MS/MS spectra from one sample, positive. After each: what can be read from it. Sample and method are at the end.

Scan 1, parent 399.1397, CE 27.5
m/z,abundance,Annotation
69.0344,67,C4H5O+
81.0342,49,C5H5O+
85.0291,197,C4H5O2+
97.0290,114,C5H5O2+
108.0448,47,C6H6NO+
118.0654,91,C8H8N+
130.0654,263,C9H8N+
132.0811,54,C9H10N+
134.0602,52,C8H8NO+
136.0617,56,C4H10NO4+
136.0759,63,C8H10NO+
144.0809,50,C10H10N+
145.0762,72,C9H9N2+
146.0601,999,C9H8NO+
148.0393,106,C8H6NO2+
157.0766,112,C10H9N2+
158.0602,249,C10H8NO+
160.0760,146,C10H10NO+
170.0606,64,C11H8NO+
172.0758,49,C11H10NO+
173.0706,83,C10H9N2O+
174.0551,130,C10H8NO2+
188.0707,300,C11H10NO2+
191.0816,151,C10H11N2O2+
202.0495,48,C11H8NO3+ (C6H15NO6 lost)
203.0819,96,C11H11N2O2+ (C6H12O7 lost)
212.0713,49,C13H10NO2+ (C4H13NO7 lost)
215.0818,141,C12H11N2O2+ (C5H12O7 lost)
219.0768,97,C11H11N2O3+ (C6H12O6 lost)
220.0612,135,C11H10NO4+ (C6H13NO5 lost)
237.0873,392,C11H13N2O4+ (C6H10O5 lost)
261.0866,51,
279.0978,140,C13H15N2O5+ (C4H8O4 lost)
308.1140,53,C15H18NO6+ (C2H5NO3 lost)
363.1192,86,C17H19N2O7+ (2 H2O lost)
381.1284,53,
Annotation: Ion C17H23N2O9+, likely [M+H]+ of C17H22N2O9; structure open.

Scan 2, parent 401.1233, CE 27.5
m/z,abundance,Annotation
67.0551,49,C5H7+
69.0707,49,C5H9+
69.9727,52,
79.0550,97,C6H7+
81.0706,98,C6H9+
85.0290,51,C4H5O2+
91.0549,65,C7H7+
93.0704,86,C7H9+
95.0497,202,C6H7O+
95.0858,58,C7H11+
103.0546,60,C8H7+
105.0703,199,C8H9+
107.0494,167,C7H7O+
107.0858,50,C8H11+
108.0210,169,C6H4O2+•
109.1015,58,C8H13+
119.0858,65,C9H11+
121.0651,96,C8H9O+
123.0441,84,C7H7O2+
133.0284,49,C8H5O2+
133.0648,98,C9H9O+
135.1168,44,C10H15+
147.0440,51,C9H7O2+
151.0390,326,C8H7O3+
161.0595,51,C10H9O2+
163.0755,145,C10H11O2+
167.0702,204,C9H11O3+
177.0546,147,C10H9O3+
179.0339,999,C9H7O4+
193.0859,226,C11H13O3+
194.0938,489,C11H14O3+•
195.1016,358,C11H15O3+
207.0289,946,C10H7O5+ (C11H14O3 lost)
209.0446,76,C10H9O5+ (C11H12O3 lost)
233.0441,161,C12H9O5+ (C9H12O3 lost)
401.1222,499,C21H21O8+ precursor
Annotation: Ion C21H21O8+, likely [M+H]+ of C21H20O8; structure open. Likely class: Coumarinolignans.
Possible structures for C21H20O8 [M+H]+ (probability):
- COc1cc(C2Oc3c(OC)cc4ccc(=O)oc4c3OC2C)cc(OC)c1O: 0.12
- COc1cc(C2Oc3c(c(OC)cc4ccc(=O)oc34)OC2C)cc(OC)c1O (in silico): 0.07
- not listed: 0.81

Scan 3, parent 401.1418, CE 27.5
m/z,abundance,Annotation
70.0659,59,
181.0497,192,C9H9O4+
239.0890,999,C10H16NaO5+ (C6H10O5 lost)
401.1404,426,C16H26NaO10+ precursor
Annotation: Ion C16H26NaO10+, likely [M+Na]+ of C16H26O10; structure open.

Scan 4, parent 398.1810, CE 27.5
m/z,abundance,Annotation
72.0815,69,C4H10N+
91.0548,49,C7H7+
119.0494,173,C8H7O+
147.0440,999,C9H7O2+
236.1284,81,C13H18NO3+ (C6H10O5 lost)
Annotation: The ion is C19H28NO8+.

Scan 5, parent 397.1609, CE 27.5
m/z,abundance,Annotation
69.0343,93,C4H5O+
71.0500,106,C4H7O+
85.0291,162,C4H5O2+
97.0290,69,C5H5O2+
147.0554,215,C8H7N2O+
184.0631,67,
187.0868,116,C11H11N2O+
197.0711,88,C12H9N2O+
199.0867,297,C12H11N2O+ (C6H14O7 lost)
217.0973,483,C12H13N2O2+ (C6H12O6 lost)
235.1078,999,C12H15N2O3+ (C6H10O5 lost)
397.1591,115,C18H25N2O8+ precursor
Annotation: Ion C18H25N2O8+, likely [M+H]+ of C18H24N2O8; structure open.

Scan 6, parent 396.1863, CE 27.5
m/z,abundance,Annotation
69.0343,97,C4H5O+
69.0707,88,C5H9+
83.0498,109,C5H7O+
97.0654,111,C6H9O+
125.0600,523,C7H9O2+
143.0704,999,C7H11O3+
199.0966,140,C10H15O4+ (C6H15NO6 lost)
217.1072,373,C10H17O5+ (C6H13NO5 lost)
Annotation: Ion C16H30NO10+, likely [M+NH4]+ of C16H26O10; structure open.

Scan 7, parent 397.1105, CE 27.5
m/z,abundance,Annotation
69.0342,21,C4H5O+
70.0660,21,
72.0814,13,
84.0814,26,
85.0290,36,C4H5O2+
97.0288,16,C5H5O2+
98.9757,15,
147.0441,13,C9H7O2+
147.0553,12,
185.0421,85,C6H10NaO5+
235.0578,268,C10H12NaO5+ (C6H10O5 lost)
265.0809,12,
364.0645,17,
379.0886,14,
397.1104,999,C16H22NaO10+ precursor
Annotation: Ion C16H22NaO10+, likely [M+Na]+ of C16H22O10; structure open.

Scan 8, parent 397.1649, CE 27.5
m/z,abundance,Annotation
91.0547,108,C7H7+
119.0494,61,C8H7O+
122.0366,70,
129.0700,71,C10H9+
137.0598,919,C8H9O2+
149.0597,60,C9H9O2+
151.0753,117,C9H11O2+
159.0805,64,C11H11O+
161.0598,152,C10H9O2+
182.0724,74,
185.0961,101,C13H13O+
187.0759,70,C12H11O2+
191.0702,95,C11H11O3+
197.0959,103,C14H13O+
198.0678,179,C13H10O2+•
199.0753,105,C13H11O2+ (C10H14O4 lost)
201.0901,56,
213.0910,223,C14H13O2+ (C9H12O4 lost)
217.1585,72,C15H21O+ (C8H4O5 lost)
225.0909,137,C15H13O2+ (C8H12O4 lost)
243.1015,224,C15H15O3+ (C8H10O3 lost)
255.1014,79,C16H15O3+ (C7H10O3 lost)
261.0914,57,C18H13O2+ (C5H12O4 lost)
273.1126,655,C16H17O4+ (C7H8O2 lost)
291.1013,84,
303.1013,70,
305.1167,57,
307.0966,146,C19H15O4+ (C4H10O2 lost)
308.1037,80,
321.1116,76,
335.1272,69,
349.1435,58,C22H21O4+ (CH4O2 lost)
351.1225,191,C21H19O5+ (C2H6O lost)
354.1460,273,C21H22O5+•
379.1543,166,C23H23O5+ (H2O lost)
397.1646,999,C23H25O6+ precursor
Annotation: The ion is C23H25O6+.

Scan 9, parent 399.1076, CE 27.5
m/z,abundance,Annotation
68.9979,46,C3HO2+
153.0183,999,C7H5O4+
161.0600,48,C10H9O2+
227.0705,47,C14H11O3+ (C7H8O5 lost)
229.0861,60,C14H13O3+ (C7H6O5 lost)
255.0656,118,C15H11O4+ (C6H8O4 lost)
273.0757,175,C15H13O5+ (C6H6O3 lost)
311.0550,44,C17H11O6+ (C4H8O2 lost)
313.0347,50,C16H9O7+ (C5H10O lost)
327.0502,60,C17H11O7+ (C4H8O lost)
355.0815,125,C19H15O7+ (C2H4O lost)
363.0863,48,C21H15O6+ (2 H2O lost)
381.0968,159,C21H17O7+ (H2O lost)
399.1076,319,C21H19O8+ precursor
Annotation: The ion is C21H19O8+.

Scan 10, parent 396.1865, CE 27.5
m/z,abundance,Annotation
67.0550,45,C5H7+
69.0342,63,
69.0706,48,
79.0549,44,C6H7+
85.0291,106,
97.0289,63,
97.0656,73,
107.0860,285,C8H11+
109.0651,41,C7H9O+
109.1017,216,C8H13+
125.0600,70,
135.0806,335,C9H11O+
137.0962,97,C9H13O+
153.0909,163,C9H13O2+
163.0754,500,C10H11O2+
181.0861,240,C10H13O3+
199.0966,999,C10H15O4+ (C6H15NO6 lost)
217.1069,45,
Annotation: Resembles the [M+NH4]+ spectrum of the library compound (CC1=C(COC2OC(CO)C(O)C(O)C2O)C(C(CO)C(=O)O)CC1, m/z 380.1915); the precursor differs by +O. 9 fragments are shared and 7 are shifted. Likely C16H26O10, observed as [M+NH4]+. The formula is firmer than the structure. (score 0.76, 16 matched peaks).

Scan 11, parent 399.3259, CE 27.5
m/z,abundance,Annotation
55.0552,217,C4H7+
67.0551,291,C5H7+
69.0707,278,C5H9+
79.0550,157,C6H7+
81.0706,640,C6H9+
83.0497,114,
83.0861,120,C6H11+
91.0549,135,C7H7+
93.0705,532,C7H9+
95.0861,999,C7H11+
105.0703,319,C8H9+
107.0859,629,C8H11+
109.1015,478,C8H13+
119.0857,407,C9H11+
121.1014,618,C9H13+
123.1170,191,C9H15+
133.1015,315,C10H13+
135.1169,648,C10H15+
137.1330,94,C10H17+
147.1168,281,C11H15+
149.1327,310,C11H17+
159.1168,161,C12H15+
161.1324,173,C12H17+
163.1485,152,C12H19+
173.1325,93,C13H17+
175.1484,90,C13H19+
177.1275,130,C12H17O+
189.1642,145,C14H21+
191.1432,112,C13H19O+
191.1796,797,C14H23+
195.1384,247,C12H19O2+
203.1792,231,C15H23+ (C12H20O2 lost)
207.1382,124,C13H19O2+ (C14H24 lost)
209.1543,231,C13H21O2+ (C14H22 lost)
217.1952,184,C16H25+ (C11H18O2 lost)
399.3272,664,C27H43O2+ precursor
Annotation: Level 3: related to the [M+H-2H2O]+ ion of Obeticholic acid, CCC1C(O)C2C3CCC(C(C)CCC(=O)O)C3(C)CCC2C2(C)CCC(O)CC12, with +CH2 (+14.0157 Da). 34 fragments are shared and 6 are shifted. Ion formula C27H43O2+. Likely change: one more CH2 (methylated form or homolog). Treat the relationship as a lead only.

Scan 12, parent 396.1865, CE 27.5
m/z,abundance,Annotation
67.0550,45,C5H7+
69.0342,63,
69.0706,48,
79.0549,44,C6H7+
85.0291,106,
97.0289,63,
97.0656,73,
107.0860,285,C8H11+
109.0651,41,C7H9O+
109.1017,216,C8H13+
125.0600,70,
135.0806,335,C9H11O+
137.0962,97,C9H13O+
153.0909,163,C9H13O2+
163.0754,500,C10H11O2+
181.0861,240,C10H13O3+
199.0966,999,C10H15O4+ (C6H15NO6 lost)
217.1069,45,
Annotation: Level 3: related to the [M+NH4]+ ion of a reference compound, CC1=C(COC2OC(CO)C(O)C(O)C2O)C(C(CO)C(=O)O)CC1, with +O (+15.9949 Da). (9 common, 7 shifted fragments) Likely C16H26O10, observed as [M+NH4]+. The formula is firmer than the structure. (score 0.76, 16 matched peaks).

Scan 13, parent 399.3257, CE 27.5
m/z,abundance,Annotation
55.0552,94,C4H7+
57.0707,53,C4H9+
67.0550,131,C5H7+
69.0708,163,C5H9+
79.0550,82,C6H7+
81.0705,277,C6H9+
83.0862,88,C6H11+
91.0549,79,C7H7+
93.0704,211,C7H9+
95.0861,423,C7H11+
105.0704,154,C8H9+
107.0860,295,C8H11+
109.1016,201,C8H13+
117.0704,51,C9H9+
119.0858,193,C9H11+
121.1014,240,C9H13+
123.1173,109,C9H15+
131.0857,56,C10H11+
133.1014,149,C10H13+
135.1169,278,C10H15+
137.1328,58,C10H17+
145.1010,69,C11H13+
147.1167,145,C11H15+
149.1325,132,C11H17+
159.1170,112,C12H15+
161.1323,75,C12H17+
163.1480,79,C12H19+
177.1275,142,C12H17O+
189.1644,61,C14H21+
191.1432,75,C13H19O+
191.1796,271,C14H23+
203.1796,93,C15H23+ (C12H20O2 lost)
209.1540,79,C13H21O2+ (C14H22 lost)
217.1961,74,C16H25+ (C11H18O2 lost)
381.3159,182,C27H41O+ (H2O lost)
399.3260,999,C27H43O2+ precursor
Annotation: The ion is C27H43O2+.

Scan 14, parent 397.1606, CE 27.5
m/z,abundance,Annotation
69.0343,43,C4H5O+
71.0500,54,C4H7O+
85.0291,83,C4H5O2+
147.0552,72,C8H7N2O+
184.0635,73,
187.0867,111,C11H11N2O+
197.0711,86,C12H9N2O+
199.0867,293,C12H11N2O+ (C6H14O7 lost)
217.0973,425,C12H13N2O2+ (C6H12O6 lost)
235.0586,97,
235.1078,999,C12H15N2O3+ (C6H10O5 lost)
Annotation: Ion C18H25N2O8+, likely [M+H]+ of C18H24N2O8; structure open.

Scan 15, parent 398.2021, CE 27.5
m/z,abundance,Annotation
67.0550,113,C5H7+
81.0706,123,C6H9+
85.0290,71,C4H5O2+
93.0704,48,C7H9+
95.0497,40,C6H7O+
95.0860,95,C7H11+
109.1016,613,C8H13+
111.0445,55,C6H7O2+
121.1012,40,C9H13+
137.0962,559,C9H13O+
147.0806,55,C10H11O+
155.1069,305,C9H15O2+
165.0911,639,C10H13O2+
183.1019,376,C10H15O3+
201.1122,999,C10H17O4+ (C6H15NO6 lost)
219.1228,265,C10H19O5+ (C6H13NO5 lost)
Annotation: The ion is C16H32NO10+.

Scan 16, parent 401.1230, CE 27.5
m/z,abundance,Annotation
79.0549,62,C6H7+
91.0548,52,C7H7+
95.0496,191,C6H7O+
103.0547,71,C8H7+
105.0703,166,C8H9+
107.0496,141,C7H7O+
108.0210,167,C6H4O2+•
119.0494,45,C8H7O+
121.0651,82,C8H9O+
123.0442,80,C7H7O2+
133.0649,96,C9H9O+
135.0806,51,C9H11O+
147.0438,52,C9H7O2+
151.0390,298,C8H7O3+
163.0391,42,C9H7O3+
163.0754,131,C10H11O2+
167.0703,129,C9H11O3+
177.0546,143,C10H9O3+
179.0338,999,C9H7O4+
193.0860,216,C11H13O3+
194.0214,47,
194.0938,483,C11H14O3+•
195.1015,354,C11H15O3+
207.0288,916,C10H7O5+ (C11H14O3 lost)
209.0445,96,C10H9O5+ (C11H12O3 lost)
233.0443,145,C12H9O5+ (C9H12O3 lost)
401.1229,503,C21H21O8+ precursor
Annotation: Ion C21H21O8+, likely [M+H]+ of C21H20O8; structure open. Likely class: Coumarinolignans.
Possible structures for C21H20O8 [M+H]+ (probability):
- COc1cc(C2Oc3c(OC)cc4ccc(=O)oc4c3OC2C)cc(OC)c1O: 0.12
- COc1cc(C2Oc3c(c(OC)cc4ccc(=O)oc34)OC2C)cc(OC)c1O (in silico): 0.07
- not listed: 0.81

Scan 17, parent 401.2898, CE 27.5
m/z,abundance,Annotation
53.0394,101,C4H5+
55.0185,171,C3H3O+
55.0550,177,C4H7+
57.0344,59,C3H5O+
57.0707,795,C4H9+
67.0550,239,C5H7+
69.0343,311,C4H5O+
69.0705,188,C5H9+
71.0498,109,C4H7O+
71.0863,496,C5H11+
73.0291,77,C3H5O2+
81.0342,501,C5H5O+
81.0705,321,C6H9+
83.0863,221,C6H11+
85.0290,154,C4H5O2+
85.1017,250,C6H13+
91.0547,46,C7H7+
93.0705,56,C7H9+
95.0860,537,C7H11+
97.0290,678,C5H5O2+
97.1015,114,C7H13+
99.0445,761,C5H7O2+
109.0287,422,C6H5O2+
109.1014,257,C8H13+
111.1171,49,C8H15+
119.0862,53,C9H11+
123.0805,46,C8H11O+
123.1170,129,C9H15+
127.0391,999,C6H7O3+
133.1012,54,C10H13+
135.1173,46,C10H15+
145.0493,115,C6H9O4+
151.1495,53,C11H19+
239.2367,504,C16H31O+ (C6H10O5 lost)
358.3720,44,
383.2769,110,
Annotation: The ion is C22H41O6+.

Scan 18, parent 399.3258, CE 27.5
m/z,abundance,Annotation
55.0551,232,C4H7+
67.0550,251,C5H7+
69.0707,325,C5H9+
79.0550,146,C6H7+
81.0705,599,C6H9+
83.0862,146,C6H11+
91.0550,181,C7H7+
93.0704,485,C7H9+
95.0861,999,C7H11+
97.1017,110,C7H13+
99.0445,90,C5H7O2+
101.0601,88,C5H9O2+
105.0702,332,C8H9+
107.0859,775,C8H11+
109.1016,470,C8H13+
119.0859,459,C9H11+
121.1014,537,C9H13+
123.1170,270,C9H15+
131.0856,96,C10H11+
133.1013,430,C10H13+
135.1169,720,C10H15+
137.1326,108,C10H17+
145.1011,125,C11H13+
147.1168,386,C11H15+
149.1326,369,C11H17+
159.1166,168,C12H15+
161.1324,223,C12H17+
177.1275,160,C12H17O+
191.1792,446,C14H23+
195.1383,271,C12H19O2+
203.1793,310,C15H23+ (C12H20O2 lost)
205.1948,238,C15H25+ (C12H18O2 lost)
207.1375,135,C13H19O2+ (C14H24 lost)
209.1539,103,C13H21O2+ (C14H22 lost)
217.1948,154,C16H25+ (C11H18O2 lost)
399.3251,807,C27H43O2+ precursor
Annotation: The ion is C27H43O2+.
Possible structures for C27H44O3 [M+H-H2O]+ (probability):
- 3-Epicabraleahydroxylactone, CC1(C2CCC3(C)C2CCC2C4(C)CCC(O)C(C)(C)C4CCC23C)CCC(=O)O1: 0.19
- not listed: 0.81

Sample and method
Study organism: Hydrangea macrophylla
Instrument: Q Exactive
Project: Reference metabolome of Hydrangea macrophylla, several tissues, redundant spectra removed
